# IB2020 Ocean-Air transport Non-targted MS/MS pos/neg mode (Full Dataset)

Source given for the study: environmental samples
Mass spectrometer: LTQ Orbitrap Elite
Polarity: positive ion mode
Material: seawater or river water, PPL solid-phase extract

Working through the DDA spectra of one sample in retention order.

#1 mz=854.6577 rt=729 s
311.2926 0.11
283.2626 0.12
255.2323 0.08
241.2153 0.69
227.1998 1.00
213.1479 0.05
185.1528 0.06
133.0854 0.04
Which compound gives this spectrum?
Unassigned.

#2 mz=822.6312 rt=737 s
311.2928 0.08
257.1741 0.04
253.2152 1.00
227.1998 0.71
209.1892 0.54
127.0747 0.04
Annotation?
No annotation.

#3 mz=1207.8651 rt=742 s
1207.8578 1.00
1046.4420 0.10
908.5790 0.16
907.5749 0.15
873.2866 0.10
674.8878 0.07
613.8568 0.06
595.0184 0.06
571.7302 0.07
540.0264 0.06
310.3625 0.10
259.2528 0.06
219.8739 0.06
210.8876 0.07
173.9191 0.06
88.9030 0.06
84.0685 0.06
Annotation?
Not annotated.
